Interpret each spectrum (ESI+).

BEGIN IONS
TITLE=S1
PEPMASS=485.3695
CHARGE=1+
209.1649 44 C12H21N2O+
210.1489 47 C12H20NO2+
227.1755 16 C12H23N2O2+
259.2017 42 C13H27N2O3+
336.2281 19 C20H32O4+•
337.2122 61
343.3067 27 C18H39N4O2+
369.2383 19 C19H33N2O5+
435.3332 36 C24H43N4O3+ (loss of CH6O2)
449.3123 28
453.3437 100 C24H45N4O4+ (loss of CH4O)
467.3233 22
467.3589 98 C25H47N4O4+ (loss of H2O)
485.3697 11 precursor
END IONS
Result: Likely formula C25H48N4O5 ([M+H]+, ion C25H49N4O5+). It comes off at 2176 s.

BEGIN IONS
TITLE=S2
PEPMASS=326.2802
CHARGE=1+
100.1120 7 C6H14N+
182.1539 9 C11H20NO+
199.2169 7 C12H27N2+
209.1649 90 C12H21N2O+
210.1489 77 C12H20NO2+
227.1755 39 C12H23N2O2+ (loss of C6H13N)
308.2696 100 C18H34N3O+ (loss of H2O)
END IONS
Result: The ion is C18H36N3O2+. It comes off at 2178 s.
Possible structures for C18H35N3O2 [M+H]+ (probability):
O=C1CCCCC(=O)NCCCCCCNCCCCCCN1 (in silico) 14%
something else 86%

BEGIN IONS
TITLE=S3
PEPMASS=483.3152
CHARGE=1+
241.1547 4 C12H21N2O3+
337.2118 11 C18H29N2O4+
352.2238 4 C18H30N3O4+
353.2069 10 C18H29N2O5+
354.2387 13 C18H32N3O4+
370.2337 10 C18H32N3O5+
386.2291 7 C18H32N3O6+ (loss of C6H11N)
421.3180 4 C23H41N4O3+ (loss of CH2O3)
429.2871 5 C24H37N4O3+ (loss of 3 H2O)
447.2968 31 C24H39N4O4+ (loss of 2 H2O)
465.3075 100 C24H41N4O5+ (loss of H2O)
466.2916 16 C24H40N3O6+ (loss of NH3)
END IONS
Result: Likely formula C24H42N4O6 ([M+H]+, ion C24H43N4O6+). It comes off at 2195 s.

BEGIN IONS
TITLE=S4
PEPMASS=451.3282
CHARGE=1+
207.1492 11 C12H19N2O+
209.1649 6 C12H21N2O+
323.2805 4 C18H35N4O+
324.2645 14 C18H34N3O2+
336.2280 8 C18H30N3O3+
354.2387 12 C18H32N3O4+ (loss of C6H11N)
432.3049 14
433.3174 100 C24H41N4O3+ (loss of H2O)
451.3278 7 precursor
END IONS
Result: Likely formula C24H42N4O4 ([M+H]+, ion C24H43N4O4+). It comes off at 2197 s.
Possible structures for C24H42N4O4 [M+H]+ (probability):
O=C1CCCCC(=O)NCCCCCCNC(=O)CCCCC(=O)NCCCCC=CN1 (in silico) 17%
something else 83%

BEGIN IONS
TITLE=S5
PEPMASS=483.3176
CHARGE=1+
226.1438 4 C12H20NO3+
337.2122 9 C18H29N2O4+
352.2227 5 C18H30N3O4+
353.2072 10 C18H29N2O5+
354.2386 12 C18H32N3O4+
370.2339 8 C18H32N3O5+
386.2291 6 C18H32N3O6+ (loss of C6H11N)
421.3167 4 C23H41N4O3+ (loss of CH2O3)
429.2850 5 C24H37N4O3+ (loss of 3 H2O)
447.2967 31 C24H39N4O4+ (loss of 2 H2O)
465.3073 100 C24H41N4O5+ (loss of H2O)
466.2910 18 C24H40N3O6+ (loss of NH3)
END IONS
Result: Likely formula C24H42N4O6 ([M+H]+, ion C24H43N4O6+). It comes off at 2227 s.

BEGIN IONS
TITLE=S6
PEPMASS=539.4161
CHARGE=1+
168.1749 15 C11H22N+
209.1652 19 C12H21N2O+
210.1492 30 C12H20NO2+
295.2383 23 C17H31N2O2+
336.2283 13 C18H30N3O3+
337.2125 21 C18H29N2O4+
394.3433 15 C23H44N3O2+
411.3698 76 C23H47N4O2+
435.3336 16 C24H43N4O3+
453.3444 41 C24H45N4O4+ (loss of C5H10O)
471.3546 100 C24H47N4O5+ (loss of C5H8)
503.3962 12 C29H51N4O3+ (loss of 2 H2O)
521.4067 61 C29H53N4O4+ (loss of H2O)
539.4172 20 precursor
END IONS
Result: Likely formula C29H54N4O5 ([M+H]+, ion C29H55N4O5+). It comes off at 2288 s.

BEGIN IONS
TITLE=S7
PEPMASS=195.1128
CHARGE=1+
109.0283 5 C6H5O2+ (loss of C4H10N2)
152.0706 5 C8H10NO2+ (loss of C2H5N)
154.0863 100 C8H12NO2+ (loss of C2H3N)
167.1179 12 C9H15N2O+ (loss of CO)
168.1019 21 C9H14NO2+ (loss of HCN)
END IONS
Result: The ion is C10H15N2O2+. It comes off at 2290 s.

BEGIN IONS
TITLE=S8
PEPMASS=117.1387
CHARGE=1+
71.9383 8
77.8907 9
100.1121 100 C6H14N+ (loss of NH3)
103.1415 8
114.1005 8
END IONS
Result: Likely formula C6H16N2 ([M+H]+, ion C6H17N2+). It comes off at 2313 s.
Possible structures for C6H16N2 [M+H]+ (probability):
1,6-Hexanediamine, NCCCCCCN 32%
2-propan-2-ylpropane-1,3-diamine, CC(C)C(CN)CN 6%
N',N'-diethylethane-1,2-diamine, CCN(CC)CCN 4%
something else 58%

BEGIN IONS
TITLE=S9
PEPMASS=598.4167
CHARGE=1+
337.2124 11 C18H29N2O4+
338.2159 8
354.2389 7 C18H32N3O4+
355.2263 6
355.2409 6
454.3478 7 C21H48N3O7+
471.3529 5 C24H47N4O5+
472.3579 8
563.4066 6
564.3843 23
580.4075 36 C30H54N5O6+ (loss of H2O)
581.3738 9
581.4128 100 C30H55N5O6+•
582.3945 57
END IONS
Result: Likely formula C30H55N5O7 ([M+H]+, ion C30H56N5O7+). It comes off at 2346 s.

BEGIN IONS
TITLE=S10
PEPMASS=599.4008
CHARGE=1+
210.1494 8 C12H20NO2+
336.2289 4 C18H30N3O3+
337.2127 34 C18H29N2O4+
355.2234 22 C18H31N2O5+
436.3179 6 C24H42N3O4+
453.3446 12 C24H45N4O4+
454.3281 8 C24H44N3O5+
471.3549 4 C24H47N4O5+
563.3818 45 C30H51N4O6+ (loss of 2 H2O)
564.3851 5
581.3919 100 C30H53N4O7+ (loss of H2O)
582.3953 19
END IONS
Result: Likely formula C30H54N4O8 ([M+H]+, ion C30H55N4O8+). It comes off at 2511 s.
Possible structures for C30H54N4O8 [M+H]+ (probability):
O=C(O)CCCCC(=O)NCCCCCCNC(=O)CCCCC(=O)NCCCCCCNC(=O)CCCCC(=O)O (in silico) 13%
O=C(O)CCCCCNC(=O)CCCCCNC(=O)CCCCCNC(=O)CCCCCNC(=O)CCCCC(=O)O 5%
O=C(O)CCCCCNC(=O)CCCCCNC(=O)CCCCC(=O)NCCCCCC(=O)NCCCCCC(=O)O 3%
something else 79%

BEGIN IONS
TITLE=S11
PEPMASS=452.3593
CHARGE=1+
209.1649 100 C12H21N2O+
210.1489 14 C12H20NO2+
226.1915 47 C12H24N3O+
227.1755 19 C12H23N2O2+
228.1594 13 C12H22NO3+
336.2281 70 C18H30N3O3+
343.3067 18 C18H39N4O2+
434.3490 79 C24H44N5O2+ (loss of H2O)
435.3332 12 C24H43N4O3+ (loss of NH3)
END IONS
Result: Likely formula C24H45N5O3 ([M+H]+, ion C24H46N5O3+). It comes off at 2538 s.

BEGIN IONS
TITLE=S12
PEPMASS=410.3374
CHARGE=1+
149.1326 20 C11H17+
167.1431 12 C11H19O+
184.1698 5 C11H22NO+
209.1650 61 C12H21N2O+
227.1756 30 C12H23N2O2+
266.2117 4 C16H28NO2+
294.2064 100 C17H28NO3+
392.3273 80 C23H42N3O2+ (loss of H2O)
END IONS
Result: Likely formula C23H43N3O3 ([M+H]+, ion C23H44N3O3+). It comes off at 2627 s.
Possible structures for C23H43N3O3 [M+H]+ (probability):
O=C1CCCCCCCCCCNC(=O)CCCCC(=O)NCCCCCCN1 (in silico) 14%
something else 86%

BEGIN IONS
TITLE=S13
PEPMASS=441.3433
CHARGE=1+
198.1489 5 C11H20NO2+
244.2021 18 C12H26N3O2+
314.2803 14 C17H36N3O2+
336.2281 5
337.2122 22
354.2389 25 C18H32N3O4+ (loss of C5H13N)
412.0931 4
413.0772 5
423.3333 28 C23H43N4O3+ (loss of H2O)
424.3169 100 C23H42N3O4+ (loss of NH3)
END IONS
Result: Likely formula C23H44N4O4 ([M+H]+, ion C23H45N4O4+). It comes off at 2710 s.

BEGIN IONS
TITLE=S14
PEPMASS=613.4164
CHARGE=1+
210.1495 11 C12H20NO2+
337.2130 37 C18H29N2O4+
355.2238 14 C18H31N2O5+
369.2393 28 C19H33N2O5+
436.3181 8
453.3449 14
454.3281 9 C24H44N3O5+
468.3440 8 C25H46N3O5+
563.3822 25 C30H51N4O6+ (loss of CH6O2)
577.3979 8 C31H53N4O6+ (loss of 2 H2O)
581.3927 25 C30H53N4O7+ (loss of CH4O)
582.3962 10
595.4080 100 C31H55N4O7+ (loss of H2O)
596.4110 43
END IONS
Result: Likely formula C31H56N4O8 ([M+H]+, ion C31H57N4O8+). It comes off at 2778 s.
Possible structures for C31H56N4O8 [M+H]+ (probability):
COC(=O)CCCCC(=O)NCCCCCCNC(=O)CCCCC(=O)NCCCCCCNC(=O)CCCCC(=O)O (in silico) 16%
something else 84%

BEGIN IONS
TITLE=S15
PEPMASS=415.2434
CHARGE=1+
237.1598 21 C13H21N2O2+
255.1704 7 C13H23N2O3+
256.1545 10 C13H22NO4+
259.2016 78 C13H27N2O3+
273.1809 14 C13H25N2O4+
351.1916 9 C18H27N2O5+ (loss of C2H8O2)
365.2072 26 C19H29N2O5+ (loss of CH6O2)
383.2177 82 C19H31N2O6+ (loss of CH4O)
397.2332 100 C20H33N2O6+ (loss of H2O)
END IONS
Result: Likely formula C20H34N2O7 ([M+H]+, ion C20H35N2O7+). It comes off at 2908 s.

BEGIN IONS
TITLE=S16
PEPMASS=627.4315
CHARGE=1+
210.1491 11 C12H20NO2+
259.2018 8 C13H27N2O3+
336.2282 6 C18H30N3O3+
337.2123 35 C18H29N2O4+
368.2547 6 C19H34N3O4+
369.2385 47 C19H33N2O5+
436.3173 7 C24H42N3O4+
454.3277 5 C24H44N3O5+
467.3593 18
468.3434 30 C25H46N3O5+
563.3808 11 C30H51N4O6+ (loss of C2H8O2)
577.3965 6 C31H53N4O6+ (loss of CH6O2)
595.4069 100 C31H55N4O7+ (loss of CH4O)
609.4225 43 C32H57N4O7+ (loss of H2O)
END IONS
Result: Likely formula C32H58N4O8 ([M+H]+, ion C32H59N4O8+). It comes off at 3057 s.
Possible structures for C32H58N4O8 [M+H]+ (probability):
COC(=O)CCCCC(=O)NCCCCCCNC(=O)CCCCC(=O)NCCCCCCNC(=O)CCCCC(=O)OC (in silico) 15%
something else 85%

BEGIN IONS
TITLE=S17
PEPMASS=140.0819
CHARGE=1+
96.0557 5 C4H6N3+ (loss of C2H4O)
98.0713 40 C4H8N3+ (loss of C2H2O)
98.9614 16
99.0553 16 C4H7N2O+ (loss of C2H3N)
113.0714 8 C5H9N2O+ (loss of HCN)
116.9725 4
122.0713 100 C6H8N3+ (loss of H2O)
122.0962 6
123.0555 7 C6H7N2O+ (loss of NH3)
126.9674 9
END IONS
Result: Likely formula C6H9N3O ([M+H]+, ion C6H10N3O+). It comes off at 3093 s.

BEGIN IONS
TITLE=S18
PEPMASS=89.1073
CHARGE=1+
55.9869 6
69.9377 5
70.0651 7
71.0685 12
71.9493 6
72.0808 100 C4H10N+ (loss of NH3)
86.0161 7
END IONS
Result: Likely formula C4H12N2 ([M+H]+, ion C4H13N2+). It comes off at 3147 s.
Possible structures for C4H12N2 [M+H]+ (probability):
1,1-Dimethylethylenediamine, CN(C)CCN 7%
Putrescine, NCCCCN 4%
something else 89%

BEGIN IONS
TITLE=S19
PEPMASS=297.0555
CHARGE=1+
158.9763 27 C7H5Cl2+
172.9920 5 C8H7Cl2+
176.0388 18 C11H9Cl+•
184.9920 6 C9H7Cl2+
200.9868 66 C9H7Cl2O+ (loss of C5H8N2)
211.0076 8 C11H9Cl2+ (loss of C3H6N2O)
229.0182 5 C11H11Cl2O+ (loss of C3H4N2)
255.0086 100 C11H9Cl2N2O+ (loss of C3H6)
END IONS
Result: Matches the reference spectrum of imazalil. Formula C14H14Cl2N2O, ion [M+H]+, structure C=CCOC(Cn1ccnc1)c1ccc(Cl)cc1Cl. It comes off at 3185 s.

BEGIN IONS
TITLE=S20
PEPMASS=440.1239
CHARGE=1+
202.0499 19 C11H8NO3+
265.0607 7 C15H9N2O3+
331.0713 4 C19H11N2O4+
366.0874 9 C22H12N3O3+ (loss of C3H6O2)
394.0825 11 C23H12N3O4+ (loss of C2H6O)
395.0662 12
395.1241 35 C24H17N3O3+•
412.0936 100 C23H14N3O5+ (loss of C2H4)
413.0764 16
422.1135 73 C25H16N3O4+ (loss of H2O)
423.1166 10
440.1239 69 precursor
END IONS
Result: Likely formula C25H17N3O5 ([M+H]+, ion C25H18N3O5+). It comes off at 3219 s.

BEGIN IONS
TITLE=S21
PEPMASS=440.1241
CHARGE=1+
202.0499 21 C11H8NO3+
265.0608 6 C15H9N2O3+
366.0874 8 C22H12N3O3+ (loss of C3H6O2)
394.0823 13 C23H12N3O4+ (loss of C2H6O)
395.0662 22
395.1240 39 C24H17N3O3+•
412.0935 100 C23H14N3O5+ (loss of C2H4)
413.0769 64
422.1135 71 C25H16N3O4+ (loss of H2O)
423.1166 13
440.1239 66 precursor
END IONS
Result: Likely formula C25H17N3O5 ([M+H]+, ion C25H18N3O5+). It comes off at 3279 s.

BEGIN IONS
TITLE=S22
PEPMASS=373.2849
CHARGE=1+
229.1952 20 C17H25+
246.2217 32 C17H28N+
247.2057 72 C17H27O+
264.2323 100 C17H30NO+
289.2272 4 C18H29N2O+ (loss of C5H8O)
303.2067 5 C18H27N2O2+ (loss of C5H10)
337.2122 15
355.2228 70
355.2746 52 C23H35N2O+ (loss of H2O)
373.2851 6 precursor
END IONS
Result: The ion is C23H37N2O2+. It comes off at 3358 s.

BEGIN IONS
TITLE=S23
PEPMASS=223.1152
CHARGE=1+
151.0576 6 C9H11S+ (loss of C4H8O)
163.0576 100 C10H11S+ (loss of C3H8O)
172.1246 12 C13H16+•
177.0733 31 C11H13S+ (loss of C2H6O)
205.1045 72 C13H17S+ (loss of H2O)
END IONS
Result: Likely formula C13H18OS ([M+H]+, ion C13H19OS+). It comes off at 3408 s.

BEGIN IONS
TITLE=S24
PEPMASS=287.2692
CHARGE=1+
177.0676 13
226.2166 100 C14H28NO+ (loss of C2H7NO)
270.2427 28 C16H32NO2+ (loss of NH3)
END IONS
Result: Likely formula C16H34N2O2 ([M+H]+, ion C16H35N2O2+). It comes off at 3516 s.
Possible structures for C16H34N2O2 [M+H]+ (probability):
N-(2-aminoethyl)-N-(2-hydroxyethyl)dodecanamide, CCCCCCCCCCCC(=O)N(CCN)CCO 5%
N-[2-(2-hydroxyethylamino)ethyl]dodecanamide, CCCCCCCCCCCC(=O)NCCNCCO 5%
something else 90%

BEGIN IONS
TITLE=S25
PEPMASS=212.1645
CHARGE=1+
85.0648 6 C5H9O+
93.0573 7
120.0236 12
166.1591 21 C11H20N+ (loss of CH2O2)
184.1696 100 C11H22NO+ (loss of CO)
194.1540 34 C12H20NO+ (loss of H2O)
END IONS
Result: The ion is C12H22NO2+. It comes off at 3523 s.

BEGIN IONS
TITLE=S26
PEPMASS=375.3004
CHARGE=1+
231.2107 22 C17H27+
248.2374 5 C17H30N+
249.2213 51 C17H29O+
266.2477 100 C17H32NO+
291.2065 4 C17H27N2O2+ (loss of C6H12)
305.2223 7 C18H29N2O2+ (loss of C5H10)
357.2899 43 C23H37N2O+ (loss of H2O)
375.3005 7 precursor
END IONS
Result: The ion is C23H39N2O2+. It comes off at 3561 s.

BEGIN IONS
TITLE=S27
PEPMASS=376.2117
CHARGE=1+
135.0805 7 C9H11O+
173.0961 9 C12H13O+
191.1067 19 C12H15O2+
209.1172 100 C12H17O3+
249.2214 5
266.2478 10
321.0508 4
331.0712 8
341.1747 4 C21H25O4+ (loss of H2O + NH3)
349.0818 37
END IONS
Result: Likely formula C21H26O5 ([M+NH4]+, ion C21H30NO5+). It comes off at 3619 s.
Possible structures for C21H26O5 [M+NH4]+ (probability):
Bisphenol A (2,3-dihydroxypropyl) glycidyl ether, CC(C)(c1ccc(OCC(O)CO)cc1)c1ccc(OCC2CO2)cc1 11%
something else 89%

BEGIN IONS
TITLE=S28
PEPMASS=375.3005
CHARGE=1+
231.2108 23 C17H27+
248.2373 5 C17H30N+
249.2213 47 C17H29O+
266.2477 100 C17H32NO+
305.2223 6 C18H29N2O2+ (loss of C5H10)
357.2900 37 C23H37N2O+ (loss of H2O)
375.3006 8 precursor
END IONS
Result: The ion is C23H39N2O2+. It comes off at 3630 s.

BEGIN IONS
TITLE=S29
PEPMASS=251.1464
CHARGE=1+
163.0576 14 C10H11S+ (loss of C5H12O)
177.0734 6 C11H13S+ (loss of C4H10O)
179.0890 26 C11H15S+ (loss of C4H8O)
191.0890 100 C12H15S+ (loss of C3H8O)
199.1478 6 C15H19+ (loss of H4OS)
200.1560 54 C15H20+•
204.0968 5
205.1046 98 C13H17S+ (loss of C2H6O)
233.1360 61 C15H21S+ (loss of H2O)
243.0661 7
END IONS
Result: Ion formula probably C15H23OS+. It comes off at 3733 s.

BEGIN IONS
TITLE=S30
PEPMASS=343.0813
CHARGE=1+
211.0238 8 C9H7O6+
271.0602 20 C15H11O5+ (loss of C3H4O2)
272.0679 5
282.0522 6
283.0602 5 C16H11O5+ (loss of C2H4O2)
297.0757 16 C17H13O5+ (loss of CH2O2)
299.0551 6 C16H11O6+ (loss of C2H4O)
300.0629 38 C16H12O6+•
313.0708 5 C17H13O6+ (loss of CH2O)
315.0864 47 C17H15O6+ (loss of CO)
325.0707 19 C18H13O6+ (loss of H2O)
328.0576 100 C17H12O7+•
343.0813 19 precursor
END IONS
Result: Likely formula C18H14O7 ([M+H]+, ion C18H15O7+). It comes off at 3767 s.

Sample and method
Source given for the study: environmental samples
Instrument: LTQ Orbitrap Velos Pro
Preparation in this study: Filtered stream water, nano-HPLC on in-house C18 column (ACN/water/formic acid gradient), LTQ Orbitrap Velos Pro, positive ESI, data-dependent top 5 CID MS2.
Time: day 14
Treatment: DBNPA biocide
Microcosm type: biotic
Material: stream water
Setting: East Elk stream
Health: hydraulic fracturing unimpacted
Study: The impacts of the biocide 2-2-dibromo-3-nitrilopropionamide on microbial community structure and degradation potential in streams impacted by hydraulic fracturing activity
